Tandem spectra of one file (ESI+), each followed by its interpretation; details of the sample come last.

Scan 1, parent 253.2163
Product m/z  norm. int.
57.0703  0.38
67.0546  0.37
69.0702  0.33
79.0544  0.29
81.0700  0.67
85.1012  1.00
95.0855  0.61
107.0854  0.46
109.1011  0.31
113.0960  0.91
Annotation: Ion formula C16H29O2+; adduct and structure open. Class: Fatty Acyls. It comes off at 6.4 min.

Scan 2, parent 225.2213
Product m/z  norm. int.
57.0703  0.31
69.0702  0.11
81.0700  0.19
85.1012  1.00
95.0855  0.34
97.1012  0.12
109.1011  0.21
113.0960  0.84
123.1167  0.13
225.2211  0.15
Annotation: Ion formula C15H29O+; adduct and structure open. It comes off at 6.4 min.

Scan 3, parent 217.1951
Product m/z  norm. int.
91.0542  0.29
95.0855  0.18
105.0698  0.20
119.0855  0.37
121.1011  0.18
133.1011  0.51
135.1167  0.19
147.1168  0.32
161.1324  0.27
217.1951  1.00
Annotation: Ion formula C16H25+; adduct and structure open. It comes off at 6.4 min.

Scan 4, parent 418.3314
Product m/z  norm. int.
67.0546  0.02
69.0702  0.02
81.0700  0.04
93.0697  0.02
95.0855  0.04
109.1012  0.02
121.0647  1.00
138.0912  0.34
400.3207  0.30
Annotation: Peaks explained: 400.3207 C26H42NO2+, 138.0912 C8H12NO+, 121.0647 C8H9O+, 81.0700 C6H9+. Ion C26H44NO3+, likely [M+H]+ of C26H43NO3; structure open. Class: Phenols. It comes off at 6.5 min.

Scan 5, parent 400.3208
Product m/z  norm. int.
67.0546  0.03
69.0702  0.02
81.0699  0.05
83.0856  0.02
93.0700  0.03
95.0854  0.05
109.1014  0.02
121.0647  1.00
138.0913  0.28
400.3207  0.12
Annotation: Ion formula C26H42NO2+; adduct and structure open. Class: Phenols. May be an in-source fragment of scan 4. It comes off at 6.5 min.

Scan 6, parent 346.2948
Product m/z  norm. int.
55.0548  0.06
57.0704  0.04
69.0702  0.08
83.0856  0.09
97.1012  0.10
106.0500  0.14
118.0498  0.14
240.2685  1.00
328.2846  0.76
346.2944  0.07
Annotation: Peaks explained: 328.2846 C19H38NO3+, 240.2685 C16H34N+, 118.0498 C4H8NO3+, 106.0500 C3H8NO3+. Ion C19H40NO4+, likely [M+H]+ of C19H39NO4; structure open. It comes off at 6.5 min.

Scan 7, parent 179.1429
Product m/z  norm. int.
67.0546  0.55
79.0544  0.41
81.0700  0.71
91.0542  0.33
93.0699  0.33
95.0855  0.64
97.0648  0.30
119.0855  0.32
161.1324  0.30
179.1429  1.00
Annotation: Ion formula C12H19O+; adduct and structure open. It comes off at 6.5 min.

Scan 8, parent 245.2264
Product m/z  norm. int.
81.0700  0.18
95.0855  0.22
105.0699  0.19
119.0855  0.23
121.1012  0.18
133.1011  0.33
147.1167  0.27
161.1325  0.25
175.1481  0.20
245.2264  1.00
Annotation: Ion formula C18H29+; adduct and structure open. It comes off at 6.5 min.

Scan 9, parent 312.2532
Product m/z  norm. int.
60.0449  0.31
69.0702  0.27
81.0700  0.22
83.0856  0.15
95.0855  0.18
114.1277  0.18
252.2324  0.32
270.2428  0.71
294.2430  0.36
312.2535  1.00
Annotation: Ion formula C18H34NO3+; adduct and structure open. It comes off at 6.6 min.

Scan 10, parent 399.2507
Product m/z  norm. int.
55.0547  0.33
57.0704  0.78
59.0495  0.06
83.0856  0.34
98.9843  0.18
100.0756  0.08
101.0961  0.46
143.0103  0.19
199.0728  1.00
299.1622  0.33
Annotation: [M+H]+ of C18H39O7P: Tri(butoxyethyl)phosphate, CCCCOCCOP(=O)(OCCOCCCC)OCCOCCCC. Class: Organic phosphoric acids and derivatives. It comes off at 6.6 min.
Possible structures for C18H39O7P [M+H]+ (probability): Tri(butoxyethyl)phosphate, CCCCOCCOP(=O)(OCCOCCCC)OCCOCCCC: 0.97; other: 0.03

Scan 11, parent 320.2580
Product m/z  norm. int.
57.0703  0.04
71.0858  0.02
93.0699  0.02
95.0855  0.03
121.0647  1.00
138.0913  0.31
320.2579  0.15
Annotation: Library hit: CCCCCCCCCCCC(=O)NCCc1ccc(O)cc1; C20H33NO2; [M+H]+. The spectrum does not place double bonds or branches. It comes off at 6.6 min.

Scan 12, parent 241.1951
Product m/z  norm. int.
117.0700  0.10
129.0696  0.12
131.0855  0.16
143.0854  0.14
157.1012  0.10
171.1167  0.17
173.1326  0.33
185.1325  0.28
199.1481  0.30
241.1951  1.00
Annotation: Ion formula C18H25+; adduct and structure open. It comes off at 6.6 min.

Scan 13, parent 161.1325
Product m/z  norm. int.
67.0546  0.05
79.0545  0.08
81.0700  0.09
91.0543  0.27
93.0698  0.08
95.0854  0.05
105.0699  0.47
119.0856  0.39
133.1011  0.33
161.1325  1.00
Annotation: Fragments: 133.1011 C10H13+, 119.0856 C9H11+, 105.0699 C8H9+, 91.0543 C7H7+, 81.0700 C6H9+, 79.0545 C6H7+. Ion formula C12H17+; adduct and structure open. It comes off at 6.6 min.

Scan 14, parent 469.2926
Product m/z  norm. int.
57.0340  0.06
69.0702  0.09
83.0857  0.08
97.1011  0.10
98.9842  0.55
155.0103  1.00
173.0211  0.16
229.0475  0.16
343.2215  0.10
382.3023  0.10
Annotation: Main product ions: 229.0475 C6H14O7P+, 173.0211 C3H10O6P+, 155.0103 C3H8O5P+, 98.9842 H4O4P+. Lipid LPG O-16:1 (C22H45O8P, [M+H]+); chains and positions are not fixed. It comes off at 6.6 min.

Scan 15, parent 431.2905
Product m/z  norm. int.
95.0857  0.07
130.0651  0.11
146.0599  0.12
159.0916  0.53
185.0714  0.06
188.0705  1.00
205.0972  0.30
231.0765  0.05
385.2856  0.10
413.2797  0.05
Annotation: Ion C25H39N2O4+, likely [M+H]+ of C25H38N2O4; structure open. Class: Carboxylic acids and derivatives. It comes off at 6.6 min.

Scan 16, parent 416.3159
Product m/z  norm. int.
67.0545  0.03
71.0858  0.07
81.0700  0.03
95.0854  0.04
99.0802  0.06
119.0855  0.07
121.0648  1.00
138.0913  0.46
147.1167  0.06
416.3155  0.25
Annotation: Ion C26H42NO3+, likely [M+H]+ of C26H41NO3; structure open. Class: Phenols. It comes off at 6.7 min.

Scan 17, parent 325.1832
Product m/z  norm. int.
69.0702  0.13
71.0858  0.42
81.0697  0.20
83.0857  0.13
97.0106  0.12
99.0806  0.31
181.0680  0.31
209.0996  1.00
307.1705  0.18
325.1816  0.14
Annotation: Ion formula C18H29O3S+; adduct and structure open. It comes off at 6.7 min.

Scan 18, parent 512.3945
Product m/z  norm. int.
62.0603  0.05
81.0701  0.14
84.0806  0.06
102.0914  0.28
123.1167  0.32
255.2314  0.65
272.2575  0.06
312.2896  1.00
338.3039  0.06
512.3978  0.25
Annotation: Fragments: 312.2896 C19H38NO2+, 255.2314 C16H31O2+, 123.1167 C9H15+, 102.0914 C5H12NO+, 84.0806 C5H10N+, 81.0701 C6H9+. Best ion formula, uncertain: C29H54NO6+. It comes off at 6.7 min.

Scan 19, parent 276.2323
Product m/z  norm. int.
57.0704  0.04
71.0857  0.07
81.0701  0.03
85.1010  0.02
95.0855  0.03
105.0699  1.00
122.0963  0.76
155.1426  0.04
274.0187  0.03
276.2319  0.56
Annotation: Assigned ions: 122.0963 C8H12N+, 105.0699 C8H9+, 71.0857 C5H11+. [M+H]+ of phenylethylamide 275 (C18H29NO); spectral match. c1ccccc1CCNC(=O)CCCCCCCCC Regioisomers cannot be ruled out by MS2. Compound class: Lipids and lipid-like molecules > Fatty Acyls. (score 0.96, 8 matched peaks). It comes off at 6.7 min.

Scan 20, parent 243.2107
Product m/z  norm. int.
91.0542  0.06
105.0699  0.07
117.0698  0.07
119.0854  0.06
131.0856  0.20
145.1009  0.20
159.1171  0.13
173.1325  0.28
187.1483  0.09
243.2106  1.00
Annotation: Fragments: 187.1483 C14H19+, 173.1325 C13H17+, 159.1171 C12H15+, 145.1009 C11H13+, 131.0856 C10H11+, 105.0699 C8H9+. Ion formula C18H27+; adduct and structure open. It comes off at 6.8 min.

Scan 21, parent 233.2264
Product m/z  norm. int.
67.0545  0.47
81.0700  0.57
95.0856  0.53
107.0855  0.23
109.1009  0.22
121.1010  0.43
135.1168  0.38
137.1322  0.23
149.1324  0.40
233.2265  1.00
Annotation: Peaks explained: 95.0856 C7H11+, 81.0700 C6H9+. Ion formula C17H29+; adduct and structure open. It comes off at 6.8 min.

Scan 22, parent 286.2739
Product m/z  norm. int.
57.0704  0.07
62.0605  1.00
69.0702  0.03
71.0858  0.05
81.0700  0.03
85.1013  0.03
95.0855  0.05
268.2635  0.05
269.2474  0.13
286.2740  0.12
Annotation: Fragments: 269.2474 C17H33O2+, 62.0605 C2H8NO+, 57.0704 C4H9+. Level 2: Pentadecanoyl Ethanolamide | C17H35NO2 | [M+H]+ | CCCCCCCCCCCCCCC(=O)NCCO Shorthand NAE 15:0. Chain isomers are possible. (Organic nitrogen compounds > Organonitrogen compounds). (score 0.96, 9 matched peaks). It comes off at 6.8 min.

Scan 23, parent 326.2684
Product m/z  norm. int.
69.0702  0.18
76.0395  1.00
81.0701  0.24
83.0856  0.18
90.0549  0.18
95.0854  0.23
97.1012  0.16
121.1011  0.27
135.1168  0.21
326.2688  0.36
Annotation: Ion formula C19H36NO3+; adduct and structure open. Class: Carboxylic acids and derivatives. It comes off at 6.8 min.

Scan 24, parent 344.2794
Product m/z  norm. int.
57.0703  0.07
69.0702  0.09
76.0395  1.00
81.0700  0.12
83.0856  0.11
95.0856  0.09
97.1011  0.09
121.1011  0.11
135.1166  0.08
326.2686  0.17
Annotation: Fragments: 326.2686 C19H36NO3+, 83.0856 C6H11+, 81.0700 C6H9+, 76.0395 C2H6NO2+. Ion formula C19H38NO4+; adduct and structure open. Class: Carboxylic acids and derivatives. It comes off at 6.8 min.

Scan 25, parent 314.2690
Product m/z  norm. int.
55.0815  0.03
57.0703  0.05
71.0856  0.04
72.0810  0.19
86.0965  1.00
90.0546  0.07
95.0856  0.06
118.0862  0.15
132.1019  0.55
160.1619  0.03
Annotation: Ion C18H36NO3+, likely [M+H]+ of C18H35NO3; structure open. Class: Carboxylic acids and derivatives. It comes off at 6.9 min.
Possible structures for C18H35NO3 [M+H]+ (probability): 2-(dodecanoylamino)-4-methylpentanoic acid, CCCCCCCCCCCC(=O)NC(CC(C)C)C(=O)O: 0.30; other: 0.70

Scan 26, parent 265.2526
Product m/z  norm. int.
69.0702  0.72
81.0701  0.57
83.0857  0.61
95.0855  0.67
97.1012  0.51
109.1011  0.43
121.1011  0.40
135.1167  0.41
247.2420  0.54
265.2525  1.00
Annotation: Fragments: 95.0855 C7H11+, 83.0857 C6H11+, 81.0701 C6H9+, 69.0702 C5H9+. C18H34O2, seen as [M+H-H2O]+: FA 18:1. Double-bond position and branching are not determined. (fatty acid). It comes off at 6.9 min.

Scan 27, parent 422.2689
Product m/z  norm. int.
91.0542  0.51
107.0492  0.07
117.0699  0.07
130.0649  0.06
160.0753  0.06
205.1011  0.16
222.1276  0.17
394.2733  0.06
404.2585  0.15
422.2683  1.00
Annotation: Ion formula C27H36NO3+; adduct and structure open. It comes off at 6.9 min.

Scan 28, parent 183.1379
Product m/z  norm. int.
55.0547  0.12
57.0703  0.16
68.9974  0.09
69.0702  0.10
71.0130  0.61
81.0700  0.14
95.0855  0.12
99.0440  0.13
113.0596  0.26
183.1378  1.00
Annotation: Ion formula C11H19O2+; adduct and structure open. It comes off at 6.9 min.

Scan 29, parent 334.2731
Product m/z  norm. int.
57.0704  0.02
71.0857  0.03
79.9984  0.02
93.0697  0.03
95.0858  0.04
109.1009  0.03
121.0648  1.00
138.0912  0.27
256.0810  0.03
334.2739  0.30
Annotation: Assigned ions: 138.0912 C8H12NO+, 121.0648 C8H9O+. Best ion formula, uncertain: C21H36NO2+. It comes off at 6.9 min.

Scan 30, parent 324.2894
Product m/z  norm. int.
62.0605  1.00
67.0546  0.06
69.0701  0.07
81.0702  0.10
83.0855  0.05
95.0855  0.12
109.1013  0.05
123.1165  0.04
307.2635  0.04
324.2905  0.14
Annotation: Peaks explained: 95.0855 C7H11+, 62.0605 C2H8NO+. Lipid NAE 18:2 (C20H37NO2, [M+H]+); chains and positions are not fixed. It comes off at 7.0 min.

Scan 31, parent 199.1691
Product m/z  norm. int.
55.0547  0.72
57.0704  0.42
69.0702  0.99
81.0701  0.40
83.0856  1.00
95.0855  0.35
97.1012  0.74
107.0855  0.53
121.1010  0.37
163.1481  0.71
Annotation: Ion formula C12H23O2+; adduct and structure open. It comes off at 7.0 min.
Possible structures (probability): 5-Dodecanolide, CCCCCCCC1CCCC(=O)O1 as [M+H]+: 0.30; 3-hydroxylauric acid, CCCCCCCCCC(O)CC(=O)O as [M+H-H2O]+: 0.03; other: 0.67

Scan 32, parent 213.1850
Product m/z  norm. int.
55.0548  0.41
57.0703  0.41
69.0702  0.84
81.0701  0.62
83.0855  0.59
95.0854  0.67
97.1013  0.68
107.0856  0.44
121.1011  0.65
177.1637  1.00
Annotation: Fragments: 177.1637 C13H21+, 69.0702 C5H9+. Ion formula C13H25O2+; adduct and structure open. It comes off at 7.0 min.
Possible structures (probability): 13-Hydroxytridecanoic acid, O=C(O)CCCCCCCCCCCCO as [M+H-H2O]+: 0.04; delta-Tridecalactone, CCCCCCCCC1CCCC(=O)O1 as [M+H]+: 0.04; 8-hydroxytridecanoic acid, CCCCCC(O)CCCCCCC(=O)O as [M+H-H2O]+: 0.03; other: 0.89

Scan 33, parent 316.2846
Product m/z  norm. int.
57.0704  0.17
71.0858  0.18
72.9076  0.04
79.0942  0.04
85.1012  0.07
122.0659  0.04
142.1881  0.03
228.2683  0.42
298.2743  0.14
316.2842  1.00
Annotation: Ion C18H38NO3+, likely [M+H]+ of C18H37NO3; structure open. It comes off at 7.0 min.
Possible structures for C18H37NO3 [M+H]+ (probability): CCCCCCCCCCCCCCCNC(=O)C(O)CO (in silico): 0.15; other: 0.85

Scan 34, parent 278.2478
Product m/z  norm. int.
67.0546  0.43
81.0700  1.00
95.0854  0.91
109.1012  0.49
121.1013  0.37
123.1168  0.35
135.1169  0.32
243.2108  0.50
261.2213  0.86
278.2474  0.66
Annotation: Fragment formulas: 261.2213 C18H29O+, 243.2108 C18H27+, 109.1012 C8H13+, 95.0854 C7H11+, 81.0700 C6H9+, 67.0546 C5H7+. Ion formula C18H32NO+; adduct and structure open. It comes off at 7.1 min.

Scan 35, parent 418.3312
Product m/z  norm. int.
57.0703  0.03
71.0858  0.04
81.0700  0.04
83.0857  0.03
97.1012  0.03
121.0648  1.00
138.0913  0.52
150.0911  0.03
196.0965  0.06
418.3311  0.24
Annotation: Ion C26H44NO3+, likely [M+H]+ of C26H43NO3; structure open. Class: Phenols. It comes off at 7.1 min.

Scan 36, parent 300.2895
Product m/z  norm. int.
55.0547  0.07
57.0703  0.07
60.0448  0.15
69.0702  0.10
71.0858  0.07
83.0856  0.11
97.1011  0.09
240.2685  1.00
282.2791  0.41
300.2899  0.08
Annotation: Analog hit: N-(10-hydroxy-10-methylundecyl)acetamide | CC(=O)NCCCCCCCCCC(C)(C)O | [M+H]+ | delta +56.0626 | +C4H8. That gives C18H37NO2 ([M+H]+). The link is tentative. It comes off at 7.1 min.

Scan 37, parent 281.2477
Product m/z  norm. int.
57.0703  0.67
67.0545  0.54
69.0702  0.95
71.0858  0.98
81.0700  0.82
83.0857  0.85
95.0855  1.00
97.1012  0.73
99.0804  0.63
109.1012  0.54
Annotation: Peaks explained: 95.0855 C7H11+, 71.0858 C5H11+. Ion formula C18H33O2+; adduct and structure open. Class: Fatty Acyls. Possibly formed in the source. It comes off at 7.1 min.

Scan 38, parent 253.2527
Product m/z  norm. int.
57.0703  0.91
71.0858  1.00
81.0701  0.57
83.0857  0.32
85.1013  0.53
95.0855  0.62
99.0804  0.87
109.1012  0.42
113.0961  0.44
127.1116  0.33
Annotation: Ion formula C17H33O+; adduct and structure open. It comes off at 7.1 min.

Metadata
Source given for the study: environmental samples
Mass spectrometer: Q Exactive
Study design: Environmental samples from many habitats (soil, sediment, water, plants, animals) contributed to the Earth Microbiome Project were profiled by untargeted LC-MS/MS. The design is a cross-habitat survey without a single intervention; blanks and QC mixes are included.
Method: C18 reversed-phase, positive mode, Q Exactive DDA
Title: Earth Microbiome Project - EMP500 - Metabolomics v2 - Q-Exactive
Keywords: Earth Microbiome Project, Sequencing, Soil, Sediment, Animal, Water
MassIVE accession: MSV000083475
